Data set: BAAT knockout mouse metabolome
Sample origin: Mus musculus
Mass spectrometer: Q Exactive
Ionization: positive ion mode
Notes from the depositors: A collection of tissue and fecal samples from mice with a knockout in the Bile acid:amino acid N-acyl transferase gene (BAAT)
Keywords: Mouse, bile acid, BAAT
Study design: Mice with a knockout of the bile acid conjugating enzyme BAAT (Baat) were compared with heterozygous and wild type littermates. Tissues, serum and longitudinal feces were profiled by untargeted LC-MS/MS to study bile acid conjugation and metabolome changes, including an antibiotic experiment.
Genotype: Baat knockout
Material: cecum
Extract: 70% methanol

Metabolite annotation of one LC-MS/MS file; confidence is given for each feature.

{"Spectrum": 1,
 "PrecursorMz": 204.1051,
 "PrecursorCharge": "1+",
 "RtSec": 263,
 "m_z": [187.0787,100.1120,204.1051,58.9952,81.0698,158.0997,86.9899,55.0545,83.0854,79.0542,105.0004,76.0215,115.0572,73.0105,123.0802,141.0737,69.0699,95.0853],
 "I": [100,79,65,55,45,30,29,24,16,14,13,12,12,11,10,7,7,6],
 "assignment": ["C9H15O2S+","C6H14N+","C9H18NO2S+ (precursor)","C2H3S+","C6H9+","C8H16NS+","C3H3OS+","C4H7+","C6H11+","C6H7+","C3H5O2S+","C2H6NS+","C6H11S+","C3H5S+","C8H11O+","C8H13S+","C5H9+","C7H11+"]}
Call: C9H18NO2S+; most likely C9H17NO2S as [M+H]+. No structure assigned. Likely class: Carboxylic acids and derivatives. Confidence 0.99.
Candidates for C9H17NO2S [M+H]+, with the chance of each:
2-pentyl-1,3-thiazolidine-4-carboxylic acid, CCCCCC1NC(C(=O)O)CS1 (0.27)
2-pentan-2-yl-1,3-thiazolidine-4-carboxylic acid, CCCC(C)C1NC(C(=O)O)CS1 (0.12)
CC(C)CCC1NC(C(=O)O)CS1 (in silico) (0.04)
CCC(C)CC1NC(C(=O)O)CS1 (in silico) (0.03)
other (0.54)

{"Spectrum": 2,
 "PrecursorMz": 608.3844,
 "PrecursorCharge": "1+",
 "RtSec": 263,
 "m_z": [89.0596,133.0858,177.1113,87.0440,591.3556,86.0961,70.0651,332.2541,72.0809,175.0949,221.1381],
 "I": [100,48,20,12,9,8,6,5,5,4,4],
 "assignment": ["C4H9O2+","C6H13O3+","C8H17O4+","C4H7O2+","","","","","","","C10H21O5+"]}
Call: Composition C26H58NO14+; not identified further. Likely class: Organooxygen compounds. Confidence 0.99.

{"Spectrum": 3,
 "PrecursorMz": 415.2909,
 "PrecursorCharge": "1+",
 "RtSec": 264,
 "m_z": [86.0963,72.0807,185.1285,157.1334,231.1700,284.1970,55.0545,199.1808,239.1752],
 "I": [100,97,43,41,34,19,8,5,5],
 "assignment": ["C5H12N+","C4H10N+","C9H17N2O2+","C8H17N2O+","C11H23N2O3+","C14H26N3O3+","C4H7+","C11H23N2O+","C13H23N2O2+"]}
Call: C20H39N4O5+; most likely C20H38N4O5 as [M+H]+. No structure assigned. Likely class: Polypeptides. Confidence 1.00.
Candidates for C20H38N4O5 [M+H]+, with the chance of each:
CCC(C)C(NC(=O)C(NC(=O)C(NC(=O)C(C)N)C(C)CC)C(C)C)C(=O)O (in silico) (0.07)
CCC(C)C(NC(=O)C(C)N)C(=O)NC(C(=O)NC(CC(C)C)C(=O)O)C(C)C (in silico) (0.03)
other (0.90)

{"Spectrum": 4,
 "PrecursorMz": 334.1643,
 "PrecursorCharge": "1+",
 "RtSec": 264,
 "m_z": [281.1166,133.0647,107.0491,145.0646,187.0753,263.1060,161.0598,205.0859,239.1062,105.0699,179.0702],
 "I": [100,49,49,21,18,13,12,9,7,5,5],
 "assignment": ["C18H17O3+","C9H9O+","C7H7O+","C10H9O+","C12H11O2+","C18H15O2+","C10H9O2+","C12H13O3+","C16H15O2+","C8H9+","C10H11O3+"]}
Call: C18H24NO5+; most likely C18H20O5 as [M+NH4]+. No structure assigned. Confidence 0.99.

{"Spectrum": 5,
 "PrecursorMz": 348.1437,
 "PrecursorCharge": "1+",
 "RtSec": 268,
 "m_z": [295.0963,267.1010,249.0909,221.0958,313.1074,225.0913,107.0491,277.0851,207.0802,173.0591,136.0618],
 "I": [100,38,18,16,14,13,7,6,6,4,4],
 "assignment": ["C18H15O4+","C17H15O3+","C17H13O2+","C16H13O+","C18H17O5+","C15H13O2+","C7H7O+","C18H13O3+","C15H11O+","C11H9O2+",""]}
Call: Composition C18H22NO6+; not identified further. Confidence 0.99.

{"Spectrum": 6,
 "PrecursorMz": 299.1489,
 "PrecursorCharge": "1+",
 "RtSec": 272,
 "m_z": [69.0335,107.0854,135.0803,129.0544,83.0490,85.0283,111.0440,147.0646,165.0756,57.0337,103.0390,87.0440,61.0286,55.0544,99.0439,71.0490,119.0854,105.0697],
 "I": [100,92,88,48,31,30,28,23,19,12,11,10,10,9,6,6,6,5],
 "assignment": ["C4H5O+","C8H11+","C9H11O+","C6H9O3+","C5H7O+","C4H5O2+","C6H7O2+","C6H11O4+","C6H13O5+","C3H5O+","C4H7O3+","C4H7O2+","C2H5O2+","C4H7+","C5H7O2+","C4H7O+","C9H11+","C8H9+"]}
Call: C15H23O6+; most likely C15H22O6 as [M+H]+. No structure assigned. Confidence 0.98.
Candidates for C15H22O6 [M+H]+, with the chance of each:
Cc1ccc(C2OCC(O)C(C(O)C(O)CO)O2)cc1C (0.14)
Cc1ccc(C2OC(CO)C(O)C(C(O)CO)O2)cc1C (0.11)
Cc1ccc(C2OCC(O)C(C(O)C(O)CO)O2)c(C)c1 (0.05)
other (0.70)

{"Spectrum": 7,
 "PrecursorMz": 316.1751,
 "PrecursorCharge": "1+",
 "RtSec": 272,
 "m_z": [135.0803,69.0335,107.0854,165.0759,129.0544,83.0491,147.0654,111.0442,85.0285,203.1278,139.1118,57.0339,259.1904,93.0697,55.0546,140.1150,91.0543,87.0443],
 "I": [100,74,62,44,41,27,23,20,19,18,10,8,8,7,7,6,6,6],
 "assignment": ["C9H11O+","C4H5O+","C8H11+","C6H13O5+","C6H9O3+","C5H7O+","C6H11O4+","C6H7O2+","C4H5O2+","C10H19O4+","C9H15O+","C3H5O+","","C7H9+","C4H7+","","C7H7+","C4H7O2+"]}
Call: C15H26NO6+; most likely C15H22O6 as [M+NH4]+. No structure assigned. Confidence 0.95.

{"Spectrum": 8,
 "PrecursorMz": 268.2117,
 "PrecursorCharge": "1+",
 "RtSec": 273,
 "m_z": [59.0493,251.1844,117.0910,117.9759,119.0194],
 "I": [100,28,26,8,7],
 "assignment": ["C3H7O+","C12H27O5+","C6H13O2+","",""]}
Call: C12H30NO5+; most likely C12H26O5 as [M+NH4]+. No structure assigned. Confidence 0.97.
Candidates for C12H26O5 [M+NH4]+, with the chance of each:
3-[3-[3-(3-hydroxypropoxy)propoxy]propoxy]propan-1-ol, OCCCOCCCOCCCOCCCO (0.48)
Tetrapropylene glycol, CC(O)COC(C)COC(C)COC(C)CO (0.23)
other (0.29)

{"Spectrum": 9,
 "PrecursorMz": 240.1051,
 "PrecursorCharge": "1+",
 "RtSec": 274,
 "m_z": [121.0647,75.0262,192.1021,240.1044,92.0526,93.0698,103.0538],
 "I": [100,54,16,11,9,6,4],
 "assignment": ["C8H9O+","C3H7S+","C11H14NO2+","C12H18NO2S+ (precursor)","C3H10NS+","C7H9+","C8H7+"]}
Call: C12H18NO2S+; most likely C12H17NO2S as [M+H]+. No structure assigned. Likely class: Phenols. Confidence 1.00.
Candidates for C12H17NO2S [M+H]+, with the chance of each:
CSCCNC(=O)C(C)c1ccc(O)cc1 (in silico) (0.14)
other (0.86)

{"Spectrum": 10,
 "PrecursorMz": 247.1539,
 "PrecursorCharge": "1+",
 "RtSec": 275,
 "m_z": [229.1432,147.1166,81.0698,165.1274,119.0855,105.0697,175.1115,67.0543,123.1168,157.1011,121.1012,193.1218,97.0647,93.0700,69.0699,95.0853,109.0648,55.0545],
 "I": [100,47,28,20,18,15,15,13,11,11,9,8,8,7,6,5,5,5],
 "assignment": ["C12H21O4+","C11H15+","C6H9+","C11H17O+","C9H11+","C8H9+","C12H15O+","C5H7+","C9H15+","C12H13+","C9H13+","C12H17O2+","C6H9O+","C7H9+","C5H9+","C7H11+","C7H9O+","C4H7+"]}
Call: C12H23O5+; most likely C12H22O5 as [M+H]+. No structure assigned. Confidence 0.98.
Candidates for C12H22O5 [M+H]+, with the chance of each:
3-hydroxydodecanedioic acid, O=C(O)CCCCCCCCC(O)CC(=O)O (0.30)
6-hydroxydodecanedioic acid, O=C(O)CCCCCC(O)CCCCC(=O)O (0.08)
5-hydroxydodecanedioic acid, O=C(O)CCCCCCC(O)CCCC(=O)O (0.05)
other (0.57)

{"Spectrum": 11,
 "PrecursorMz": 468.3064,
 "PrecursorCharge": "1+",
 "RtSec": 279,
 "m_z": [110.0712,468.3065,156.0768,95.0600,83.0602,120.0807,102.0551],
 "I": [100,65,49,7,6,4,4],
 "assignment": ["C5H8N3+","C24H42N3O6+ (precursor)","C6H10N3O2+","C5H7N2+","C4H7N2+","C8H10N+","C4H8NO2+"]}
Call: C24H42N3O6+; most likely C24H41N3O6 as [M+H]+. No structure assigned. Likely class: Carboxylic acids and derivatives. Confidence 0.94.

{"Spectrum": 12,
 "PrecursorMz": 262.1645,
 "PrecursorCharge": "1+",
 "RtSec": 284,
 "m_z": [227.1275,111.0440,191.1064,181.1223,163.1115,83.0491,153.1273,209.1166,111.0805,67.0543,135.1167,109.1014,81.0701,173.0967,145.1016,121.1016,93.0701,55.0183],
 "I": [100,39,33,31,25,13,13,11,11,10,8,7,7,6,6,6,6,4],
 "assignment": ["C12H19O4+","C6H7O2+","C12H15O2+","C11H17O2+","C11H15O+","C5H7O+","C10H17O+","C12H17O3+","C7H11O+","C5H7+","C10H15+","C8H13+","C6H9+","C12H13O+","C11H13+","C9H13+","C7H9+","C3H3O+"]}
Call: C12H24NO5+; most likely C12H20O5 as [M+NH4]+. No structure assigned. Confidence 0.97.
Candidates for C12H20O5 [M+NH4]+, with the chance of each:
4-Oxododecanedioic acid, O=C(O)CCCCCCCC(=O)CCC(=O)O (0.30)
6-Oxododecanedioic acid, O=C(O)CCCCCC(=O)CCCCC(=O)O (0.04)
other (0.66)
